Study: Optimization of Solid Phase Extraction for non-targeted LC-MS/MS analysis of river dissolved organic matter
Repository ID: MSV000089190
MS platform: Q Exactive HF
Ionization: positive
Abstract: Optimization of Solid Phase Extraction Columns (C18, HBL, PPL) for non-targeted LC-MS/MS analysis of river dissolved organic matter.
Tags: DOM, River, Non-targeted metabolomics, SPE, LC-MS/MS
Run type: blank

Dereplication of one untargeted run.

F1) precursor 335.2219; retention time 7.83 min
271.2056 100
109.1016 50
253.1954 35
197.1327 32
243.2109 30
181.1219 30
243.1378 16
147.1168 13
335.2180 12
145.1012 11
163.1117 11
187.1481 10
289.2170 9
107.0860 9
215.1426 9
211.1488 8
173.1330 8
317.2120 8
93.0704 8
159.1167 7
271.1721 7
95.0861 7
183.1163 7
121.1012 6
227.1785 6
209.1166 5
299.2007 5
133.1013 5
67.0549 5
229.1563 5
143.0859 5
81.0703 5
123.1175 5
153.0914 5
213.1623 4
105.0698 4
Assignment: C20H31O4+; most likely C20H30O4 as [M+H]+. No structure assigned. Estimated probability 0.82.
Chance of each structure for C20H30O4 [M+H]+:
C=CC1(C)CC(O)C2(CCC3C(C)(C(=O)O)CCCC3(C)C2=O)C1 0.07
CC(C)C1(O)C=C2C(=O)CC3C(C)(C(=O)O)CCCC3(C)C2CC1 0.03
other 0.90
Peaks:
67.0549: C5H7+
81.0703: C6H9+
93.0704: C7H9+
95.0861: C7H11+
105.0698: C8H9+
107.0860: C8H11+
109.1016: C8H13+
121.1012: C9H13+
123.1175: C9H15+
133.1013: C10H13+
143.0859: C11H11+
145.1012: C11H13+
147.1168: C11H15+
153.0914: C9H13O2+
159.1167: C12H15+
163.1117: C11H15O+
173.1330: C13H17+
181.1219: C11H17O2+
183.1163: C14H15+
187.1481: C14H19+
209.1166: C12H17O3+
215.1426: C15H19O+
243.2109: C18H27+
253.1954: C19H25+
271.2056: C19H27O+
289.2170: C19H29O2+
299.2007: C20H27O2+
317.2120: C20H29O3+

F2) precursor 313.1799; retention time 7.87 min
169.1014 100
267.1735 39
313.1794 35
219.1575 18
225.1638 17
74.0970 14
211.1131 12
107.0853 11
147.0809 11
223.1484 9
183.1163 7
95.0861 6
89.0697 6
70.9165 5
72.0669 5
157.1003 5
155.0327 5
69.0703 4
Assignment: Composition C20H25O3+; not identified further. Estimated probability 1.00.
Peaks:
69.0703: C5H9+
95.0861: C7H11+
107.0853: C8H11+
147.0809: C10H11O+
169.1014: C13H13+
183.1163: C14H15+
211.1131: C15H15O+
223.1484: C17H19+
225.1638: C17H21+
313.1794: precursor

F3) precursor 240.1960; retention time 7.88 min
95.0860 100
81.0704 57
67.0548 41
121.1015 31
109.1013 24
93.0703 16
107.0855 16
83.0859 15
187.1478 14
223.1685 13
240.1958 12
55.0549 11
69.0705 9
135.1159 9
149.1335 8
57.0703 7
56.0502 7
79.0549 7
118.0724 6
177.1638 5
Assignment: Composition C14H26NO2+; not identified further. Estimated probability 0.99.
Peaks:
55.0549: C4H7+
57.0703: C4H9+
67.0548: C5H7+
69.0705: C5H9+
79.0549: C6H7+
81.0704: C6H9+
83.0859: C6H11+
93.0703: C7H9+
95.0860: C7H11+
107.0855: C8H11+
109.1013: C8H13+
121.1015: C9H13+
149.1335: C11H17+
177.1638: C13H21+
187.1478: C14H19+
240.1958: precursor

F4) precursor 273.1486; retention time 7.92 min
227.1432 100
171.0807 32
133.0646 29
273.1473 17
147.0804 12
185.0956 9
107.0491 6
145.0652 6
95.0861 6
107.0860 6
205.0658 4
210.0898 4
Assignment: Composition C17H21O3+; not identified further. Estimated probability 1.00.
Peaks:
95.0861: C7H11+
107.0491: C7H7O+
107.0860: C8H11+
133.0646: C9H9O+
145.0652: C10H9O+
147.0804: C10H11O+
171.0807: C12H11O+
185.0956: C13H13O+
227.1432: C16H19O+
273.1473: precursor

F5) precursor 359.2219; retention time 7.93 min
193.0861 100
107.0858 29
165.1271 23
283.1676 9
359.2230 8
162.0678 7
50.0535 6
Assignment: Composition C22H31O4+; not identified further. Estimated probability 1.00.
Peaks:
107.0858: C8H11+
165.1271: C11H17O+
193.0861: C11H13O3+
359.2230: precursor

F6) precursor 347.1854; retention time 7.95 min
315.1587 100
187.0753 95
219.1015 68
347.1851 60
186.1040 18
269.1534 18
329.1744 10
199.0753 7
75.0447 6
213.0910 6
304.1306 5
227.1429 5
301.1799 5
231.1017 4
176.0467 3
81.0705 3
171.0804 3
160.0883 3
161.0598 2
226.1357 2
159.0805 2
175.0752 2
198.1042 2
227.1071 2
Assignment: Composition C20H27O5+; not identified further. Estimated probability 1.00.
Peaks:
75.0447: C3H7O2+
186.1040: C13H14O+•
187.0753: C12H11O2+
199.0753: C13H11O2+
213.0910: C14H13O2+
219.1015: C13H15O3+
227.1429: C16H19O+
231.1017: C14H15O3+
269.1534: C18H21O2+
301.1799: C19H25O3+
315.1587: C19H23O4+
329.1744: C20H25O4+
347.1851: precursor

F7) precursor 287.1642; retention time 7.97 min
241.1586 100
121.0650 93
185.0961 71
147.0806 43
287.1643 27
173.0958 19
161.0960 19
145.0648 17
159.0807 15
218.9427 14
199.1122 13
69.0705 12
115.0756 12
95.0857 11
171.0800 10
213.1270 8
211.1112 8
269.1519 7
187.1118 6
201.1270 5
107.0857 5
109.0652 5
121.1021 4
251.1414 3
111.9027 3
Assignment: Composition C18H23O3+; not identified further. Estimated probability 1.00.
Peaks:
69.0705: C5H9+
95.0857: C7H11+
107.0857: C8H11+
109.0652: C7H9O+
115.0756: C6H11O2+
121.0650: C8H9O+
145.0648: C10H9O+
147.0806: C10H11O+
159.0807: C11H11O+
161.0960: C11H13O+
171.0800: C12H11O+
173.0958: C12H13O+
185.0961: C13H13O+
187.1118: C13H15O+
199.1122: C14H15O+
201.1270: C14H17O+
211.1112: C15H15O+
213.1270: C15H17O+
241.1586: C17H21O+
287.1643: precursor

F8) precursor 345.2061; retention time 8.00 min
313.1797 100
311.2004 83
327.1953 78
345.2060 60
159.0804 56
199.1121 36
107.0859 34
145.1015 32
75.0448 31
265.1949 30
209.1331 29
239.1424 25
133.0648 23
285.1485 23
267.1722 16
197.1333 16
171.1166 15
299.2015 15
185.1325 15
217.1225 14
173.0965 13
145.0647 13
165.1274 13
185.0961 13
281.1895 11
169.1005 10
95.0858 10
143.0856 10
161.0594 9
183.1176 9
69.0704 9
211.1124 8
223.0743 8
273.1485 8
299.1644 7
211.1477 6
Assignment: Composition C21H29O4+; not identified further. Estimated probability 0.99.
Peaks:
69.0704: C5H9+
75.0448: C3H7O2+
95.0858: C7H11+
107.0859: C8H11+
133.0648: C9H9O+
143.0856: C11H11+
145.0647: C10H9O+
145.1015: C11H13+
159.0804: C11H11O+
161.0594: C10H9O2+
165.1274: C11H17O+
169.1005: C13H13+
171.1166: C13H15+
173.0965: C12H13O+
183.1176: C14H15+
185.0961: C13H13O+
185.1325: C14H17+
197.1333: C15H17+
199.1121: C14H15O+
209.1331: C16H17+
211.1124: C15H15O+
211.1477: C16H19+
217.1225: C14H17O2+
265.1949: C20H25+
273.1485: C17H21O3+
285.1485: C18H21O3+
299.1644: C19H23O3+
299.2015: C20H27O2+
313.1797: C20H25O3+
327.1953: C21H27O3+
345.2060: precursor

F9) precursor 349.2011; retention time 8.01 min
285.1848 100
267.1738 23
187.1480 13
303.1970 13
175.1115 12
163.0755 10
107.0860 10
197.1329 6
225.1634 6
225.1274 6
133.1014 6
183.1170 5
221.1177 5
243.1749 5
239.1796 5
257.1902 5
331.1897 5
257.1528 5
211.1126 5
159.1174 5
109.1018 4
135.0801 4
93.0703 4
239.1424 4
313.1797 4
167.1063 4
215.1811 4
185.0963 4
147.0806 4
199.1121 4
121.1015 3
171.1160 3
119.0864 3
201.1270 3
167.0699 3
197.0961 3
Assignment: C20H29O5+; most likely C20H28O5 as [M+H]+. No structure assigned. Estimated probability 0.96.
Peaks:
93.0703: C7H9+
107.0860: C8H11+
109.1018: C8H13+
133.1014: C10H13+
135.0801: C9H11O+
159.1174: C12H15+
163.0755: C10H11O2+
167.1063: C10H15O2+
175.1115: C12H15O+
183.1170: C14H15+
187.1480: C14H19+
197.1329: C15H17+
221.1177: C13H17O3+
225.1634: C17H21+
239.1796: C18H23+
243.1749: C17H23O+
257.1902: C18H25O+
267.1738: C19H23O+
285.1848: C19H25O2+
303.1970: C19H27O3+
313.1797: C20H25O3+

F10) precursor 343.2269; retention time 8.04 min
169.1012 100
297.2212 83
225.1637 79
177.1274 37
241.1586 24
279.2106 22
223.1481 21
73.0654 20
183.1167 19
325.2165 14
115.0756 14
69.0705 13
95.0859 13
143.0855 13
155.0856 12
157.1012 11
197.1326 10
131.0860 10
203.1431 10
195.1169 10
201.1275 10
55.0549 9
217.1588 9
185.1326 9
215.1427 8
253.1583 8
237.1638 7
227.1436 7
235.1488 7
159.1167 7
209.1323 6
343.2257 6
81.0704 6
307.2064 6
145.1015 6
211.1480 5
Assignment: Composition C22H31O3+; not identified further. Estimated probability 1.00.
Peaks:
55.0549: C4H7+
69.0705: C5H9+
73.0654: C4H9O+
81.0704: C6H9+
95.0859: C7H11+
115.0756: C6H11O2+
131.0860: C10H11+
143.0855: C11H11+
145.1015: C11H13+
155.0856: C12H11+
157.1012: C12H13+
159.1167: C12H15+
169.1012: C13H13+
177.1274: C12H17O+
183.1167: C14H15+
185.1326: C14H17+
195.1169: C15H15+
197.1326: C15H17+
201.1275: C14H17O+
203.1431: C14H19O+
209.1323: C16H17+
211.1480: C16H19+
215.1427: C15H19O+
217.1588: C15H21O+
223.1481: C17H19+
225.1637: C17H21+
227.1436: C16H19O+
237.1638: C18H21+
241.1586: C17H21O+
253.1583: C18H21O+
279.2106: C21H27+
297.2212: C21H29O+
307.2064: C22H27O+
325.2165: C22H29O2+
343.2257: precursor

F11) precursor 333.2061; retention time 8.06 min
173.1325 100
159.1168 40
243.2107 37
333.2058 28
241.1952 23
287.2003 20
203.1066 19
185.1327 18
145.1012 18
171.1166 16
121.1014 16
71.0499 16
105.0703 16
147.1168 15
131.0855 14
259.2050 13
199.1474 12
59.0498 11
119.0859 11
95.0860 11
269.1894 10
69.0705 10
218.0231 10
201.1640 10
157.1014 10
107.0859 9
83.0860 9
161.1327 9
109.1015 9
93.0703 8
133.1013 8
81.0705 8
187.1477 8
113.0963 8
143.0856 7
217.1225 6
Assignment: Composition C20H29O4+; not identified further. Estimated probability 1.00.
Peaks:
59.0498: C3H7O+
69.0705: C5H9+
71.0499: C4H7O+
81.0705: C6H9+
83.0860: C6H11+
93.0703: C7H9+
95.0860: C7H11+
105.0703: C8H9+
107.0859: C8H11+
109.1015: C8H13+
113.0963: C7H13O+
119.0859: C9H11+
121.1014: C9H13+
131.0855: C10H11+
133.1013: C10H13+
143.0856: C11H11+
145.1012: C11H13+
147.1168: C11H15+
157.1014: C12H13+
159.1168: C12H15+
161.1327: C12H17+
171.1166: C13H15+
173.1325: C13H17+
185.1327: C14H17+
187.1477: C14H19+
201.1640: C15H21+
203.1066: C13H15O2+
217.1225: C14H17O2+
241.1952: C18H25+
243.2107: C18H27+
287.2003: C19H27O2+
333.2058: precursor

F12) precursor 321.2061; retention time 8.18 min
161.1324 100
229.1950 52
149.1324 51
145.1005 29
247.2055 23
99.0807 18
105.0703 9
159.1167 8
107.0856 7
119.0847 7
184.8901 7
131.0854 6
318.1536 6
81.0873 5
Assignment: C19H29O4+; most likely C19H28O4 as [M+H]+. No structure assigned. Estimated probability 0.93.
Peaks:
99.0807: C6H11O+
105.0703: C8H9+
107.0856: C8H11+
131.0854: C10H11+
145.1005: C11H13+
149.1324: C11H17+
159.1167: C12H15+
161.1324: C12H17+
229.1950: C17H25+
247.2055: C17H27O+

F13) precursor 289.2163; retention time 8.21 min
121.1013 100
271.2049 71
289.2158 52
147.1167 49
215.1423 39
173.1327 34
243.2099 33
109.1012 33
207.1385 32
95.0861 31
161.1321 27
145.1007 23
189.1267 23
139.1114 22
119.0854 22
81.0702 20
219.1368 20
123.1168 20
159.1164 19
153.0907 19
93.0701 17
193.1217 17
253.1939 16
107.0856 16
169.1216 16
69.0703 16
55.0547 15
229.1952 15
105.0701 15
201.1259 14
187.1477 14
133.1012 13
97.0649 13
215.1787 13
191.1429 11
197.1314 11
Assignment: Composition C19H29O2+; not identified further. Estimated probability 1.00.
Peaks:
55.0547: C4H7+
69.0703: C5H9+
81.0702: C6H9+
93.0701: C7H9+
95.0861: C7H11+
97.0649: C6H9O+
105.0701: C8H9+
107.0856: C8H11+
109.1012: C8H13+
119.0854: C9H11+
121.1013: C9H13+
123.1168: C9H15+
133.1012: C10H13+
139.1114: C9H15O+
145.1007: C11H13+
147.1167: C11H15+
153.0907: C9H13O2+
159.1164: C12H15+
161.1321: C12H17+
169.1216: C10H17O2+
173.1327: C13H17+
187.1477: C14H19+
191.1429: C13H19O+
193.1217: C12H17O2+
207.1385: C13H19O2+
229.1952: C17H25+
289.2158: precursor

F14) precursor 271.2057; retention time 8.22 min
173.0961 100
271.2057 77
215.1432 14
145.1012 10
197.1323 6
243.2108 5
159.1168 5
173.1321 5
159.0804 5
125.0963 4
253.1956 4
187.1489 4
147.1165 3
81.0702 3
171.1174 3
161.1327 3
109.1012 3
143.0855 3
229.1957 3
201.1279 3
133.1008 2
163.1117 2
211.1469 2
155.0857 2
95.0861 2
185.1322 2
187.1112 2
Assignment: Composition C19H27O+; not identified further. Estimated probability 1.00.
Peaks:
125.0963: C8H13O+
145.1012: C11H13+
159.0804: C11H11O+
159.1168: C12H15+
173.0961: C12H13O+
173.1321: C13H17+
197.1323: C15H17+
215.1432: C15H19O+
243.2108: C18H27+
253.1956: C19H25+
271.2057: precursor

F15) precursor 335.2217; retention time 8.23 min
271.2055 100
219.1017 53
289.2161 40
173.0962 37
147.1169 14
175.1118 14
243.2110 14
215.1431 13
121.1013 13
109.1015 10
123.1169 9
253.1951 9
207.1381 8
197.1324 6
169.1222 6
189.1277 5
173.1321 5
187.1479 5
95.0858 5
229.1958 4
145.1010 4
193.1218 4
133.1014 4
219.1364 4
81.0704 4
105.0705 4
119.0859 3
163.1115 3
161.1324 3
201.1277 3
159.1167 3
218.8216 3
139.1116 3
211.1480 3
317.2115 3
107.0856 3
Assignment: C20H31O4+; most likely C20H30O4 as [M+H]+. No structure assigned. Estimated probability 0.87.
Peaks:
95.0858: C7H11+
109.1015: C8H13+
121.1013: C9H13+
123.1169: C9H15+
133.1014: C10H13+
145.1010: C11H13+
147.1169: C11H15+
169.1222: C10H17O2+
173.0962: C12H13O+
173.1321: C13H17+
175.1118: C12H15O+
187.1479: C14H19+
189.1277: C13H17O+
193.1218: C12H17O2+
207.1381: C13H19O2+
215.1431: C15H19O+
219.1017: C13H15O3+
229.1958: C17H25+
243.2110: C18H27+
253.1951: C19H25+
271.2055: C19H27O+
289.2161: C19H29O2+

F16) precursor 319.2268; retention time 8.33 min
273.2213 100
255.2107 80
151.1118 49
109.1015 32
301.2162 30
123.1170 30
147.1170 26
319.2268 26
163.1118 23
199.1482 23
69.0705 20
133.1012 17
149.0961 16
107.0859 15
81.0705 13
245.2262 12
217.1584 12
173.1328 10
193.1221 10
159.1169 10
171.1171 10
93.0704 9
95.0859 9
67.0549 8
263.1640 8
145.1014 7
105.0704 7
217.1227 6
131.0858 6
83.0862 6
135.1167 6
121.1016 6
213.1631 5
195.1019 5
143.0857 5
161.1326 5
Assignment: Composition C20H31O3+; not identified further. Estimated probability 1.00.
Peaks:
67.0549: C5H7+
69.0705: C5H9+
81.0705: C6H9+
83.0862: C6H11+
93.0704: C7H9+
95.0859: C7H11+
105.0704: C8H9+
107.0859: C8H11+
109.1015: C8H13+
121.1016: C9H13+
123.1170: C9H15+
131.0858: C10H11+
133.1012: C10H13+
135.1167: C10H15+
143.0857: C11H11+
145.1014: C11H13+
147.1170: C11H15+
149.0961: C10H13O+
151.1118: C10H15O+
159.1169: C12H15+
161.1326: C12H17+
163.1118: C11H15O+
171.1171: C13H15+
173.1328: C13H17+
193.1221: C12H17O2+
195.1019: C11H15O3+
199.1482: C15H19+
217.1227: C14H17O2+
217.1584: C15H21O+
245.2262: C18H29+
255.2107: C19H27+
263.1640: C16H23O3+
273.2213: C19H29O+
301.2162: C20H29O2+
319.2268: precursor

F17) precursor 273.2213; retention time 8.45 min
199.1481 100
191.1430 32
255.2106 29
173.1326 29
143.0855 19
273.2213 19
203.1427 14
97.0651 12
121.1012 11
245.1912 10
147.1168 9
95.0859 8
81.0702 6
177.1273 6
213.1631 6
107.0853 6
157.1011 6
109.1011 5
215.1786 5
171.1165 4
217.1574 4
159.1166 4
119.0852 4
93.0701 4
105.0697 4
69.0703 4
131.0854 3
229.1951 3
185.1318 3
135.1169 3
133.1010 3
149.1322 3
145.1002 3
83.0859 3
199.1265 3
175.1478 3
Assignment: Composition C19H29O+; not identified further. Estimated probability 1.00.
Peaks:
81.0702: C6H9+
95.0859: C7H11+
97.0651: C6H9O+
107.0853: C8H11+
109.1011: C8H13+
121.1012: C9H13+
143.0855: C11H11+
147.1168: C11H15+
157.1011: C12H13+
171.1165: C13H15+
173.1326: C13H17+
177.1273: C12H17O+
191.1430: C13H19O+
199.1481: C15H19+
203.1427: C14H19O+
245.1912: C17H25O+
255.2106: C19H27+
273.2213: precursor

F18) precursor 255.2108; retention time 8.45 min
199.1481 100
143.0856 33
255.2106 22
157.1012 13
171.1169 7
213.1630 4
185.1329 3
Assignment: Composition C19H27+; not identified further. Estimated probability 1.00.
Peaks:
143.0856: C11H11+
157.1012: C12H13+
171.1169: C13H15+
199.1481: C15H19+
255.2106: precursor
